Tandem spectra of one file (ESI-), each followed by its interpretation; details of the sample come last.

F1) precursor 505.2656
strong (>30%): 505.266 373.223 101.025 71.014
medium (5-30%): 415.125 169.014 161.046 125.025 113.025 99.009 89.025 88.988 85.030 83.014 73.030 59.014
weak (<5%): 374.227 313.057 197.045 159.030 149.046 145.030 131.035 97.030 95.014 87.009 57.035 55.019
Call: Ion formula C24H41O11-; adduct and structure open. Collision energy 27.5.
Peak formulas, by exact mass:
505.266 C24H41O11- (precursor)
373.223 C19H33O7-
197.045 C9H9O5-
169.014 C7H5O5-
161.046 C6H9O5-
159.030 C6H7O5-
149.046 C5H9O5-
145.030 C9H5O2-
131.035 C5H7O4-
125.025 C6H5O3-
113.025 C5H5O3-
101.025 C4H5O3-
99.009 C4H3O3-
97.030 C5H5O2-
95.014 C5H3O2-
89.025 C3H5O3-
88.988 C2HO4-
87.009 C3H3O3-
85.030 C4H5O2-
83.014 C4H3O2-
73.030 C3H5O2-
71.014 C3H3O2-
59.014 C2H3O2-
57.035 C3H5O-
55.019 C3H3O-

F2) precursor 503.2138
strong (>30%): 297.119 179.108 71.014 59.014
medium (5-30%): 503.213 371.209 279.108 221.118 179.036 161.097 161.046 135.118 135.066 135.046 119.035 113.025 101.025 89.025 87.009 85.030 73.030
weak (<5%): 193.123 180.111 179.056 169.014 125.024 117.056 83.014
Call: Ion formula C23H35O12-; adduct and structure open. Collision energy 27.5.
Peak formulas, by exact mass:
503.213 C23H35O12- (precursor)
371.209 C19H31O7-
297.119 C11H21O9-
279.108 C11H19O8-
221.118 C13H17O3-
193.123 C12H17O2-
179.108 C11H15O2-
179.036 C9H7O4-
169.014 C7H5O5-
161.097 C11H13O-
161.046 C6H9O5-
135.118 C10H15-
135.066 C5H11O4-
135.046 C8H7O2-
125.024 C6H5O3-
119.035 C4H7O4-
117.056 C5H9O3-
113.025 C5H5O3-
101.025 C4H5O3-
89.025 C3H5O3-
87.009 C3H3O3-
85.030 C4H5O2-
83.014 C4H3O2-
73.030 C3H5O2-
71.014 C3H3O2-
59.014 C2H3O2-

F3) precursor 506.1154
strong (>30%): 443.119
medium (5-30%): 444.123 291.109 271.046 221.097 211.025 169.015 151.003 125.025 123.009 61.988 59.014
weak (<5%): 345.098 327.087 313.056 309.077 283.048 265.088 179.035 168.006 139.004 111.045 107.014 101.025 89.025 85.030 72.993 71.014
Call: Formula only (level 4): ion C19H24NO15-; adduct uncertain. Collision energy 27.5.
Peak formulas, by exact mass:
327.087 C18H15O6-
291.109 C12H19O8-
271.046 C11H11O8-
221.097 C16H13O-
211.025 C9H7O6-
169.015 C7H5O5-
125.025 C6H5O3-
71.014 C3H3O2-
59.014 C2H3O2-

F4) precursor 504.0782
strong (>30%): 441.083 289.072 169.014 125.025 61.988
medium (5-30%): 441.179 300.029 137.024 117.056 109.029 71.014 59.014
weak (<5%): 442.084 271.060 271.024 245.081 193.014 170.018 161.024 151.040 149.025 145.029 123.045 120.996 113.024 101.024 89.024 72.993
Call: Ion formula C22H18NO13-; adduct and structure open. Collision energy 27.5.
Peak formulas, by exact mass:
289.072 C15H13O6-
245.081 C14H13O4-
193.014 C9H5O5-
169.014 C7H5O5-
161.024 C9H5O3-
151.040 C8H7O3-
137.024 C7H5O3-
125.025 C6H5O3-
117.056 C5H9O3-
109.029 C6H5O2-
101.024 C4H5O3-
89.024 C3H5O3-
71.014 C3H3O2-
59.014 C2H3O2-

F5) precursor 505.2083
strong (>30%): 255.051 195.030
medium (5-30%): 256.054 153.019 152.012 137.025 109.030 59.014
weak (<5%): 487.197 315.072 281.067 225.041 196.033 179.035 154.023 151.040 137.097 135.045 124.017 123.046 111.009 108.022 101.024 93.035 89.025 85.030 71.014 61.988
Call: Ion C26H33O10-, likely [M-H]- of C26H34O10; structure open. Collision energy 27.5.
Peak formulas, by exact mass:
255.051 C11H11O7-
195.030 C9H7O5-
153.019 C7H5O4-
137.025 C7H5O3-
109.030 C6H5O2-
71.014 C3H3O2-
59.014 C2H3O2-

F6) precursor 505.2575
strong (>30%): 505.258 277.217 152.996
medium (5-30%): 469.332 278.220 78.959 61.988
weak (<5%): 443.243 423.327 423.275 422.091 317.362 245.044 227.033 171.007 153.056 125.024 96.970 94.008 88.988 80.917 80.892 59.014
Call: LPG 18:3, C24H43O9P, [M-H]-; lysophosphatidylglycerol by its class-specific fragments. Collision energy 27.5.
Peak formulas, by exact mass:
505.258 C24H42O9P- (precursor)
277.217 C18H29O2-
227.033 C6H12O7P-
152.996 C3H6O5P-
78.959 O3P-
59.014 C2H3O2-

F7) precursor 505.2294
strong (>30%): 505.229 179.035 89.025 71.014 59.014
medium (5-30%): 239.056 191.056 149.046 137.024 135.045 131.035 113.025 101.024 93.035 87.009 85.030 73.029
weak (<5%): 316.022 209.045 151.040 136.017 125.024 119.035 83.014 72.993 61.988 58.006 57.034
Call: Ion formula C23H37O12-; adduct and structure open. Collision energy 27.5.
Peak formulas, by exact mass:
505.229 C23H37O12- (precursor)
239.056 C11H11O6-
209.045 C10H9O5-
191.056 C7H11O6-
179.035 C9H7O4-
151.040 C8H7O3-
149.046 C5H9O5-
137.024 C7H5O3-
135.045 C8H7O2-
131.035 C5H7O4-
125.024 C6H5O3-
119.035 C4H7O4-
113.025 C5H5O3-
101.024 C4H5O3-
93.035 C6H5O-
89.025 C3H5O3-
87.009 C3H3O3-
85.030 C4H5O2-
83.014 C4H3O2-
73.029 C3H5O2-
72.993 C2HO3-
71.014 C3H3O2-
59.014 C2H3O2-
57.034 C3H5O-

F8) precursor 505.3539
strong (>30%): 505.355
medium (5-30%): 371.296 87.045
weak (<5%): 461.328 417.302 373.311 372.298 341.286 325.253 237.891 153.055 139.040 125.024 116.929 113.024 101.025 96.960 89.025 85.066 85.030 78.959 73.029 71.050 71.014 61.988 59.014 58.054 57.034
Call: Ion formula probably C30H49O6-. Collision energy 27.5.
Peak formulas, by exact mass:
505.355 C30H49O6- (precursor)
417.302 C26H41O4- (loss of C4H8O2)
373.311 C25H41O2-
371.296 C25H39O2-
341.286 C24H37O-
325.253 C23H33O-
153.055 C8H9O3-
139.040 C7H7O3-
125.024 C6H5O3-
101.025 C4H5O3-
87.045 C4H7O2-
85.066 C5H9O-
85.030 C4H5O2-
73.029 C3H5O2-
71.050 C4H7O-
71.014 C3H3O2-
59.014 C2H3O2-
57.034 C3H5O-

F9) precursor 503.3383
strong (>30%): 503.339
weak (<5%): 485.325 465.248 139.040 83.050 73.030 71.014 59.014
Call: Ion formula C30H47O6-; adduct and structure open. Collision energy 27.5.
Peak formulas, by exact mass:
503.339 C30H47O6- (precursor)
139.040 C7H7O3-
83.050 C5H7O-
73.030 C3H5O2-
71.014 C3H3O2-
59.014 C2H3O2-

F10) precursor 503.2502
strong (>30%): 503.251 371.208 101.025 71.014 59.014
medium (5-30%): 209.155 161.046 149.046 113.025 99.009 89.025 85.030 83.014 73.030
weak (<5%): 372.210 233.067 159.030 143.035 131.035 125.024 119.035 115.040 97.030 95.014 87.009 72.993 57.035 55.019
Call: Level 3: related to the [M-H]- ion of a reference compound, CC1(C)C2CC=C(COC3OC(COC4OCC(O)(CO)C4O)C(O)C(O)C3O)C1C2, with +C3H6O (+58.0419 Da). So [M-H]- of C24H40O11. Collision energy 27.5.
Peak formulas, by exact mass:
503.251 C24H39O11- (precursor)
371.208 C19H31O7-
233.067 C9H13O7-
209.155 C13H21O2-
161.046 C6H9O5-
159.030 C6H7O5-
149.046 C5H9O5-
143.035 C6H7O4-
131.035 C5H7O4-
125.024 C6H5O3-
119.035 C4H7O4-
115.040 C5H7O3-
113.025 C5H5O3-
101.025 C4H5O3-
99.009 C4H3O3-
97.030 C5H5O2-
95.014 C5H3O2-
89.025 C3H5O3-
87.009 C3H3O3-
85.030 C4H5O2-
83.014 C4H3O2-
73.030 C3H5O2-
72.993 C2HO3-
71.014 C3H3O2-
59.014 C2H3O2-
57.035 C3H5O-
55.019 C3H3O-

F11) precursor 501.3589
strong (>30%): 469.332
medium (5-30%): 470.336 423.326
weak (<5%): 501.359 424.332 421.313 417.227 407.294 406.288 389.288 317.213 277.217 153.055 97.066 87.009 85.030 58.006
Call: Ion formula C31H49O5-; adduct and structure open. Collision energy 27.5.
Peak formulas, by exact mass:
501.359 C31H49O5- (precursor)
469.332 C30H45O4- (loss of CH4O)
423.326 C29H43O2- (loss of C2H6O3)

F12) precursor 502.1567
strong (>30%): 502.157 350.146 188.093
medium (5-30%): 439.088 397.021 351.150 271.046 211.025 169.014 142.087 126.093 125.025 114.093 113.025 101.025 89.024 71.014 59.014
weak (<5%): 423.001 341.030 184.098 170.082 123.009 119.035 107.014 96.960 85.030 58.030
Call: Ion formula C21H28NO13-; adduct and structure open. Collision energy 27.5.
Peak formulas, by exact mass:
502.157 C21H28NO13- (precursor)
350.146 C14H24NO9-
271.046 C11H11O8-
211.025 C9H7O6-
188.093 C8H14NO4-
184.098 C9H14NO3-
170.082 C8H12NO3-
169.014 C7H5O5-
142.087 C7H12NO2-
126.093 C7H12NO-
125.025 C6H5O3-
119.035 C4H7O4-
114.093 C6H12NO-
113.025 C5H5O3-
101.025 C4H5O3-
89.024 C3H5O3-
85.030 C4H5O2-
71.014 C3H3O2-
59.014 C2H3O2-
58.030 C2H4NO-

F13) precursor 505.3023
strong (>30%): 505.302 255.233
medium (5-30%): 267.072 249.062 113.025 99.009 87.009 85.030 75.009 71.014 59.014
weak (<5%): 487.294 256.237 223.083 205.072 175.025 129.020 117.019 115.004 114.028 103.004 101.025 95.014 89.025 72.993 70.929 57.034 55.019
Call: Ion C25H45O10-, likely [M-H]- of C25H46O10; structure open. Collision energy 27.5.
Peak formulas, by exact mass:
505.302 C25H45O10- (precursor)
267.072 C9H15O9-
255.233 C16H31O2-
249.062 C9H13O8-
175.025 C6H7O6-
113.025 C5H5O3-
99.009 C4H3O3-
95.014 C5H3O2-
89.025 C3H5O3-
87.009 C3H3O3-
85.030 C4H5O2-
75.009 C2H3O3-
72.993 C2HO3-
71.014 C3H3O2-
59.014 C2H3O2-
Structure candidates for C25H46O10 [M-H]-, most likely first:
CCCCCCCCCCCCCCCC(=O)OCC(O)COC1OC(C(=O)O)C(O)C(O)C1O (in silico) 0.09
CCCCCCCCCCCCCCCC(=O)OCC(CO)OC1OC(C(=O)O)C(O)C(O)C1O (in silico) 0.05
something else 0.86

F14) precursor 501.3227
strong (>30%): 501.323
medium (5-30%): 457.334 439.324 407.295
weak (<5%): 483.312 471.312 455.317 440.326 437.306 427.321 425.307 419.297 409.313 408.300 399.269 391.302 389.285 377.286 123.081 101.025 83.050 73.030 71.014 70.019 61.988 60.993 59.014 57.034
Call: Ion formula C30H45O6-; adduct and structure open. Collision energy 27.5.
Peak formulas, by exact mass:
501.323 C30H45O6- (precursor)
483.312 C30H43O5- (loss of H2O)
471.312 C29H43O5- (loss of CH2O)
457.334 C29H45O4- (loss of CO2)
455.317 C29H43O4- (loss of CH2O2)
439.324 C29H43O3- (loss of CH2O3)
437.306 C29H41O3- (loss of CH2O2 + H2O)
425.307 C28H41O3- (loss of C2H4O3)
419.297 C29H39O2- (loss of CH6O4)
409.313 C28H41O2- (loss of C2H4O4)
407.295 C28H39O2- (loss of C2H6O4)
391.302 C28H39O-
389.285 C28H37O-
377.286 C27H37O-
123.081 C8H11O-
101.025 C4H5O3-
83.050 C5H7O-
73.030 C3H5O2-
71.014 C3H3O2-
60.993 CHO3-
59.014 C2H3O2-
57.034 C3H5O-

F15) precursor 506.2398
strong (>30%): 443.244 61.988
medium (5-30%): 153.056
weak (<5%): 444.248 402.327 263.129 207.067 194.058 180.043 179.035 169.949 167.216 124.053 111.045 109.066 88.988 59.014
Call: Formula only (level 4): ion C26H36NO9-; adduct uncertain. Collision energy 27.5.
Peak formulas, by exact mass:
153.056 C8H9O3-

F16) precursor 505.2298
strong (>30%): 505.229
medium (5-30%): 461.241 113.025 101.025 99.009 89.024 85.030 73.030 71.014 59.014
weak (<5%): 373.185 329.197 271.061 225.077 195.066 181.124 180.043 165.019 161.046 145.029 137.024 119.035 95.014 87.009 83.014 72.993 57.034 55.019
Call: Ion C23H37O12-, likely [M-H]- of C23H38O12; structure open. Collision energy 27.5.
Peak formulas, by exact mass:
505.229 C23H37O12- (precursor)
461.241 C22H37O10- (loss of CO2)
329.197 C17H29O6-
271.061 C15H11O5-
225.077 C11H13O5-
195.066 C10H11O4-
181.124 C11H17O2-
180.043 C9H8O4-•
165.019 C8H5O4-
161.046 C6H9O5-
145.029 C9H5O2-
137.024 C7H5O3-
119.035 C4H7O4-
113.025 C5H5O3-
101.025 C4H5O3-
99.009 C4H3O3-
95.014 C5H3O2-
89.024 C3H5O3-
87.009 C3H3O3-
85.030 C4H5O2-
83.014 C4H3O2-
73.030 C3H5O2-
72.993 C2HO3-
71.014 C3H3O2-
59.014 C2H3O2-
57.034 C3H5O-
55.019 C3H3O-

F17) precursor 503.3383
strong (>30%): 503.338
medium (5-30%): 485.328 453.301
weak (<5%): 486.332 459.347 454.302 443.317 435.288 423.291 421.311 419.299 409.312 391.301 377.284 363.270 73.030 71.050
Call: Ion formula C30H47O6-; adduct and structure open. Collision energy 27.5.
Peak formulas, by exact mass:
503.338 C30H47O6- (precursor)
485.328 C30H45O5- (loss of H2O)
459.347 C29H47O4- (loss of CO2)
453.301 C29H41O4- (loss of CH6O2)
443.317 C28H43O4- (loss of C2H4O2)
423.291 C28H39O3- (loss of C2H8O3)
421.311 C29H41O2- (loss of CH6O4)
409.312 C28H41O2- (loss of C2H6O4)
391.301 C28H39O-
73.030 C3H5O2-
71.050 C4H7O-

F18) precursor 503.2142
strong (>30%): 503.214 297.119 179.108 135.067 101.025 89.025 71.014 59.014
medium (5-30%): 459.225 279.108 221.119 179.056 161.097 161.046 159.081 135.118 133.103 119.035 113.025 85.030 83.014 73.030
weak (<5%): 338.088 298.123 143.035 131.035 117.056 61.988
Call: Ion C23H35O12-, likely [M-H]- of C23H36O12; structure open. Collision energy 27.5.
Peak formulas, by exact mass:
503.214 C23H35O12- (precursor)
459.225 C22H35O10- (loss of CO2)
297.119 C11H21O9-
279.108 C11H19O8-
221.119 C13H17O3-
179.108 C11H15O2-
179.056 C6H11O6-
161.097 C11H13O-
161.046 C6H9O5-
159.081 C11H11O-
143.035 C6H7O4-
135.118 C10H15-
135.067 C5H11O4-
133.103 C10H13-
131.035 C5H7O4-
119.035 C4H7O4-
117.056 C5H9O3-
113.025 C5H5O3-
101.025 C4H5O3-
89.025 C3H5O3-
85.030 C4H5O2-
83.014 C4H3O2-
73.030 C3H5O2-
71.014 C3H3O2-
59.014 C2H3O2-

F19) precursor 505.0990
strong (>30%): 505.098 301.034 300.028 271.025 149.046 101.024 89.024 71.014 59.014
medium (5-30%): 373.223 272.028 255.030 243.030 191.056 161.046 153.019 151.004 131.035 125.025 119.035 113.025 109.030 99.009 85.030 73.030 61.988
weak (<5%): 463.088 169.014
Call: Level 4: C23H22O13 | [M-H]-. Collision energy 27.5.
Peak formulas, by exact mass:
505.098 C23H21O13- (precursor)
463.088 C21H19O12- (loss of C2H2O)
300.028 C15H8O7-•
243.030 C13H7O5-
191.056 C7H11O6-
169.014 C7H5O5-
161.046 C6H9O5-
153.019 C7H5O4-
149.046 C5H9O5-
131.035 C5H7O4-
125.025 C6H5O3-
119.035 C4H7O4-
113.025 C5H5O3-
109.030 C6H5O2-
101.024 C4H5O3-
99.009 C4H3O3-
89.024 C3H5O3-
85.030 C4H5O2-
73.030 C3H5O2-
71.014 C3H3O2-
59.014 C2H3O2-

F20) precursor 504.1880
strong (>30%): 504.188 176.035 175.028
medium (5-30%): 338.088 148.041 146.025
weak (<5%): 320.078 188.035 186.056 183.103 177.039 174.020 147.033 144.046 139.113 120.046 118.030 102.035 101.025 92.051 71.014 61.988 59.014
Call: C25H30NO10- fits the precursor and fragments; [M-H]- of C25H31NO10. Structure not assigned. Collision energy 27.5.
Peak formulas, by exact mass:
504.188 C25H30NO10- (precursor)
338.088 C15H16NO8-
320.078 C15H14NO7-
176.035 C9H6NO3-
175.028 C9H5NO3-•
148.041 C8H6NO2-
92.051 C6H6N-

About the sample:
Source given for the study: Syzygium hancei
Instrument: Q Exactive
Dataset: Reference metabolome of Syzygium hancei, several tissues, redundant spectra removed
